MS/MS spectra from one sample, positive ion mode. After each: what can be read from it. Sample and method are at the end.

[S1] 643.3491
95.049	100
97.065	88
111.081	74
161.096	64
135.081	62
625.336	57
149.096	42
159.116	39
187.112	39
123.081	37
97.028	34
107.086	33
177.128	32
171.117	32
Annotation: The ion is C36H51O10+. Class: Steroids and steroid derivatives. Estimated probability 0.94. RT 173 s.
Peak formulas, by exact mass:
- 625.336 C36H49O9+
- 187.112 C13H15O+
- 177.128 C12H17O+
- 171.117 C13H15+
- 161.096 C11H13O+
- 159.116 C12H15+
- 149.096 C10H13O+
- 135.081 C9H11O+
- 123.081 C8H11O+
- 111.081 C7H11O+
- 107.086 C8H11+
- 97.065 C6H9O+
- 97.028 C5H5O2+
- 95.049 C6H7O+

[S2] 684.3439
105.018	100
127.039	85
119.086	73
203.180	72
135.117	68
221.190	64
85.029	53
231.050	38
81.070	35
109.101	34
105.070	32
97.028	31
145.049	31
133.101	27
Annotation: Likely formula C30H50O16 ([M+NH4]+, ion C30H54NO16+). Estimated probability 0.99. RT 173 s.
Peak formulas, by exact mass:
- 231.050 C9H11O7+
- 221.190 C15H25O+
- 203.180 C15H23+
- 145.049 C6H9O4+
- 135.117 C10H15+
- 133.101 C10H13+
- 127.039 C6H7O3+
- 119.086 C9H11+
- 109.101 C8H13+
- 105.070 C8H9+
- 105.018 C3H5O4+
- 97.028 C5H5O2+
- 85.029 C4H5O2+
- 81.070 C6H9+

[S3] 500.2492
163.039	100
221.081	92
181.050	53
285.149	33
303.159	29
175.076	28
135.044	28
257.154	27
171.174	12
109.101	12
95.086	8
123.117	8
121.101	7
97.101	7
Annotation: Likely formula C24H34O10 ([M+NH4]+, ion C24H38NO10+). Estimated probability 0.98. RT 174 s.
Peak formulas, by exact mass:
- 303.159 C18H23O4+
- 257.154 C17H21O2+
- 221.081 C12H13O4+
- 181.050 C9H9O4+
- 175.076 C11H11O2+
- 171.174 C11H23O+
- 163.039 C9H7O3+
- 135.044 C8H7O2+
- 123.117 C9H15+
- 121.101 C9H13+
- 109.101 C8H13+
- 97.101 C7H13+
- 95.086 C7H11+

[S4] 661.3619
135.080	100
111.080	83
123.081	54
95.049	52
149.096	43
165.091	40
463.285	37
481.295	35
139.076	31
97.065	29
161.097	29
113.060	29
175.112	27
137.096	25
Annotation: The ion is C36H53O11+. Class: Steroids and steroid derivatives. Estimated probability 0.99. RT 174 s.
Peak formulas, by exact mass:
- 481.295 C30H41O5+
- 463.285 C30H39O4+
- 175.112 C12H15O+
- 165.091 C10H13O2+
- 161.097 C11H13O+
- 149.096 C10H13O+
- 139.076 C8H11O2+
- 137.096 C9H13O+
- 135.080 C9H11O+
- 123.081 C8H11O+
- 113.060 C6H9O2+
- 111.080 C7H11O+
- 97.065 C6H9O+
- 95.049 C6H7O+

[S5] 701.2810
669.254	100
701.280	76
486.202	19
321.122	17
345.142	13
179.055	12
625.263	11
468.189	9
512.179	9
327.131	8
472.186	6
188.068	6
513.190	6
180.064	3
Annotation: Likely formula C35H42N4O10 ([M+Na]+, ion C35H42N4NaO10+). Class: Tetrapyrroles and derivatives. Estimated probability 0.96. RT 178 s.
Candidates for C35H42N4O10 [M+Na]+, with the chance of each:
- Hv-NCC-1, COC(=O)C1C(=O)c2c([nH]c(Cc3[nH]c(C=O)c(C)c3CCO)c2C)C1c1[nH]c(CC2NC(=O)C(C(O)CO)=C2C)c(C)c1CCC(=O)O, p=0.40
- none of these, p=0.60
Peak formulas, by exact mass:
- 701.280 C35H42N4NaO10+ (precursor)
- 669.254 C34H38N4NaO9+
- 625.263 C33H38N4NaO7+
- 512.179 C27H27N3NaO6+
- 468.189 C26H27N3NaO4+
- 321.122 C17H18N2NaO3+
- 188.068 C9H11NNaO2+
- 179.055 C6H11O6+

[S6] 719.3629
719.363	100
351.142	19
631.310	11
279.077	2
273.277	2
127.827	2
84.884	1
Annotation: The ion is C36H56NaO13+. Estimated probability 0.93. RT 179 s.
Candidates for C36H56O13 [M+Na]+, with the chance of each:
- CC1(C)C(=O)C(OC2OC(CO)C(O)C(O)C2O)CC2C1=CCC1C2(C)C(=O)CC2(C)C(C(C)(O)C(=O)CC(O)C(C)(C)O)C(O)CC12C, p=0.16
- none of these, p=0.84
Peak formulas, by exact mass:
- 719.363 C36H56NaO13+ (precursor)
- 351.142 C16H24NaO7+

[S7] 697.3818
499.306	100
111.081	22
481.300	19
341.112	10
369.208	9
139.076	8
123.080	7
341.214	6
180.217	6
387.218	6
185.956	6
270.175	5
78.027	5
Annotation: Likely formula C36H56O13 ([M+H]+, ion C36H57O13+). Class: Steroids and steroid derivatives. Estimated probability 0.95. RT 181 s.
Peak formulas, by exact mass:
- 499.306 C30H43O6+
- 481.300 C23H45O10+
- 387.218 C23H31O5+
- 369.208 C23H29O4+
- 139.076 C8H11O2+
- 123.080 C8H11O+
- 111.081 C7H11O+

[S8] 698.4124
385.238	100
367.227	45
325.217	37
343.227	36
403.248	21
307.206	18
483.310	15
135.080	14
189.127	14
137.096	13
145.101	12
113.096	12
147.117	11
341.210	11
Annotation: Likely formula C36H56O12 ([M+NH4]+, ion C36H60NO12+). Class: Steroids and steroid derivatives. Estimated probability 1.00. RT 184 s.
Candidates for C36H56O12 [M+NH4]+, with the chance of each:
- CC(C)(O)C=CC(O)C(C)(O)C1C(O)CC2(C)C3CC=C4C(CC(OC5OC(CO)C(O)C(O)C5O)C(=O)C4(C)C)C3(C)C(=O)CC12C (in silico), p=0.11
- CC1(C)C(=O)C(OC2OC(CO)C(O)C(O)C2O)CC2C1=CCC1C2(C)C(=O)CC2(C)C(C3(C)OC(C(C)(C)O)CC3O)C(O)CC12C, p=0.06
- CC(=CC1CC(C)(O)C2C(CC3(C)C4C(O)C=C5C(CC(OC6OC(CO)C(O)C(O)C6O)C(O)C5(C)C)C4(C)C(=O)CC23C)O1)CO, p=0.04
- none of these, p=0.79
Peak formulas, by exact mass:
- 403.248 C24H35O5+
- 385.238 C24H33O4+
- 367.227 C24H31O3+
- 343.227 C22H31O3+
- 341.210 C22H29O3+
- 325.217 C22H29O2+
- 307.206 C22H27O+
- 189.127 C13H17O+
- 147.117 C11H15+
- 145.101 C11H13+
- 137.096 C9H13O+
- 135.080 C9H11O+
- 113.096 C7H13O+

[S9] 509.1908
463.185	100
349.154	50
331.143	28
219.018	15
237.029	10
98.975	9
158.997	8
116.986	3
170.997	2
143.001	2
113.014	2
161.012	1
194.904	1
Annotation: Unknown. RT 185 s.

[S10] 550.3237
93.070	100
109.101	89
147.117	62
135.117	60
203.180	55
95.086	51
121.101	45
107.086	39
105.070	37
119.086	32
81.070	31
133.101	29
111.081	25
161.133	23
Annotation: Likely formula C26H44O11 ([M+NH4]+, ion C26H48NO11+). Class: Prenol lipids. Estimated probability 0.98. RT 188 s.
Peak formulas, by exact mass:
- 203.180 C15H23+
- 161.133 C12H17+
- 147.117 C11H15+
- 135.117 C10H15+
- 133.101 C10H13+
- 121.101 C9H13+
- 119.086 C9H11+
- 111.081 C7H11O+
- 109.101 C8H13+
- 107.086 C8H11+
- 105.070 C8H9+
- 95.086 C7H11+
- 93.070 C7H9+
- 81.070 C6H9+

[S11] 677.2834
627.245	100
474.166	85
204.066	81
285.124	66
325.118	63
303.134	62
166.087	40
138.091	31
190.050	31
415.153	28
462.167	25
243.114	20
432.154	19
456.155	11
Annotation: Likely formula C35H40N4O10 ([M+H]+, ion C35H41N4O10+). Class: Tetrapyrroles and derivatives. Estimated probability 0.99. RT 189 s.
Peak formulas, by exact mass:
- 627.245 C34H35N4O8+
- 474.166 C26H24N3O6+
- 462.167 C25H24N3O6+
- 456.155 C26H22N3O5+
- 432.154 C24H22N3O5+
- 325.118 C18H17N2O4+
- 303.134 C16H19N2O4+
- 285.124 C16H17N2O3+
- 243.114 C14H15N2O2+
- 204.066 C11H10NO3+
- 190.050 C10H8NO3+
- 166.087 C9H12NO2+
- 138.091 C8H12NO+

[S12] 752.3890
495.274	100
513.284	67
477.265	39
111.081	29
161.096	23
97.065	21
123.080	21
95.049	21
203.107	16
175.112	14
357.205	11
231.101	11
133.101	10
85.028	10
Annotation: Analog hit: Cucurbitacin B 2-O-beta-D-glucoside | CC(=O)OC(C)(C)C=CC(=O)C(C)(O)C1C(O)CC2(C)C3CC=C4C(CC(OC5OC(CO)C(O)C(O)C5O)C(=O)C4(C)C)C3(C)C(=O)CC12C | [M+NH4]+ | delta +13.9793 | +O -H2. Ion C38H58NO14+, neutral C38H54O14. The scaffold is a hypothesis. RT 190 s.
Peak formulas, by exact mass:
- 513.284 C30H41O7+
- 495.274 C30H39O6+
- 357.205 C22H29O4+
- 231.101 C14H15O3+
- 203.107 C13H15O2+
- 175.112 C12H15O+
- 161.096 C11H13O+
- 133.101 C10H13+
- 123.080 C8H11O+
- 111.081 C7H11O+
- 97.065 C6H9O+
- 95.049 C6H7O+

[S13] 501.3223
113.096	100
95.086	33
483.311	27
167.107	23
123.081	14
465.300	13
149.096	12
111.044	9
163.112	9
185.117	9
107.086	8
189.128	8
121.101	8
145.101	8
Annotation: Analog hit: Cucurbitacin IIb | CC(C)(O)CCC(=O)C(C)(O)C1C(O)CC2(C)C3CC=C4C(CC(O)C(O)C4(C)C)C3(C)C(=O)CC12C | [M+H-H2O]+ | delta -2.0157 | -H2. That gives C30H45O6+. Treat the relationship as a lead only. RT 190 s.
Peak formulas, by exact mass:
- 483.311 C30H43O5+
- 465.300 C30H41O4+
- 189.128 C13H17O+
- 185.117 C10H17O3+
- 167.107 C10H15O2+
- 163.112 C11H15O+
- 149.096 C10H13O+
- 123.081 C8H11O+
- 121.101 C9H13+
- 113.096 C7H13O+
- 111.044 C6H7O2+
- 107.086 C8H11+
- 95.086 C7H11+

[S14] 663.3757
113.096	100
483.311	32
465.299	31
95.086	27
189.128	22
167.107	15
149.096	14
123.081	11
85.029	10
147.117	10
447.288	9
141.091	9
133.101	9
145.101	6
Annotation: The ion is C36H55O11+. Class: Steroids and steroid derivatives. Estimated probability 0.99. RT 192 s.
Peak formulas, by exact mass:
- 483.311 C30H43O5+
- 465.299 C30H41O4+
- 189.128 C13H17O+
- 167.107 C10H15O2+
- 149.096 C10H13O+
- 147.117 C11H15+
- 145.101 C11H13+
- 141.091 C8H13O2+
- 133.101 C10H13+
- 123.081 C8H11O+
- 113.096 C7H13O+
- 95.086 C7H11+
- 85.029 C4H5O2+

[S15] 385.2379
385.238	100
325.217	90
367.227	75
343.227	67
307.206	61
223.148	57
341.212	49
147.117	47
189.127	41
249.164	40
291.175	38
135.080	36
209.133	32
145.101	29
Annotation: The ion is C24H33O4+. Class: Steroids and steroid derivatives. Possibly formed in the source. Estimated probability 1.00. RT 193 s.
Peak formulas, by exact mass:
- 385.238 C24H33O4+ (precursor)
- 367.227 C24H31O3+
- 343.227 C22H31O3+
- 341.212 C22H29O3+
- 325.217 C22H29O2+
- 307.206 C22H27O+
- 291.175 C21H23O+
- 249.164 C19H21+
- 223.148 C17H19+
- 209.133 C16H17+
- 189.127 C13H17O+
- 147.117 C11H15+
- 145.101 C11H13+
- 135.080 C9H11O+

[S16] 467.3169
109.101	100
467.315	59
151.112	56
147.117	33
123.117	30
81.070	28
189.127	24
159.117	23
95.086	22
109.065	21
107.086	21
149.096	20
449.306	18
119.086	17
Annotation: The ion is C30H43O4+. Possibly formed in the source. Estimated probability 0.97. RT 193 s.
Peak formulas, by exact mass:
- 467.315 C30H43O4+ (precursor)
- 449.306 C30H41O3+
- 189.127 C13H17O+
- 159.117 C12H15+
- 151.112 C10H15O+
- 149.096 C10H13O+
- 147.117 C11H15+
- 123.117 C9H15+
- 119.086 C9H11+
- 109.101 C8H13+
- 109.065 C7H9O+
- 107.086 C8H11+
- 95.086 C7H11+
- 81.070 C6H9+

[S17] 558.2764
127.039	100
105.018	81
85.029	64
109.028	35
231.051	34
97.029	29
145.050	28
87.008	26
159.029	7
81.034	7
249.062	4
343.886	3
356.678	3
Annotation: Likely formula C23H40O14 ([M+NH4]+, ion C23H44NO14+). Estimated probability 0.98. RT 194 s.
Peak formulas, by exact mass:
- 249.062 C9H13O8+
- 231.051 C9H11O7+
- 159.029 C6H7O5+
- 145.050 C6H9O4+
- 127.039 C6H7O3+
- 109.028 C6H5O2+
- 105.018 C3H5O4+
- 97.029 C5H5O2+
- 87.008 C3H3O3+
- 85.029 C4H5O2+
- 81.034 C5H5O+

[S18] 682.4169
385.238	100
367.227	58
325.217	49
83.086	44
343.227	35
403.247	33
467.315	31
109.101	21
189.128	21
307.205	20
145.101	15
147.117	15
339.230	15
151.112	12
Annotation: Likely formula C36H56O11 ([M+NH4]+, ion C36H60NO11+). Class: Steroids and steroid derivatives. Estimated probability 0.99. RT 194 s.
Peak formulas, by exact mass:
- 403.247 C24H35O5+
- 385.238 C24H33O4+
- 367.227 C24H31O3+
- 343.227 C22H31O3+
- 325.217 C22H29O2+
- 307.205 C22H27O+
- 189.128 C13H17O+
- 151.112 C10H15O+
- 147.117 C11H15+
- 145.101 C11H13+
- 109.101 C8H13+
- 83.086 C6H11+

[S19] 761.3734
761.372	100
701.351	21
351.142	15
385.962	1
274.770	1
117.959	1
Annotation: The ion is C38H58NaO14+. Class: Steroids and steroid derivatives. Estimated probability 0.97. RT 195 s.
Peak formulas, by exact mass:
- 761.372 C38H58NaO14+ (precursor)
- 701.351 C36H54NaO12+
- 351.142 C16H24NaO7+

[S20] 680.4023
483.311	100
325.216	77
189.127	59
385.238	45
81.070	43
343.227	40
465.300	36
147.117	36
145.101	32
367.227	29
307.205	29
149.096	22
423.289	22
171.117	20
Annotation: Likely formula C36H54O11 ([M+NH4]+, ion C36H58NO11+). Class: Steroids and steroid derivatives. Estimated probability 0.94. RT 195 s.
Peak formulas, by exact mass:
- 483.311 C30H43O5+
- 423.289 C28H39O3+
- 385.238 C24H33O4+
- 367.227 C24H31O3+
- 343.227 C22H31O3+
- 325.216 C22H29O2+
- 307.205 C22H27O+
- 189.127 C13H17O+
- 171.117 C13H15+
- 149.096 C10H13O+
- 147.117 C11H15+
- 145.101 C11H13+
- 81.070 C6H9+

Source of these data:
Organism or sample type: Cucumis melo
Instrument: Q Exactive
Material: stem 5
Treatment: Pseudomonas 1606
Title: bacterized plants
Repository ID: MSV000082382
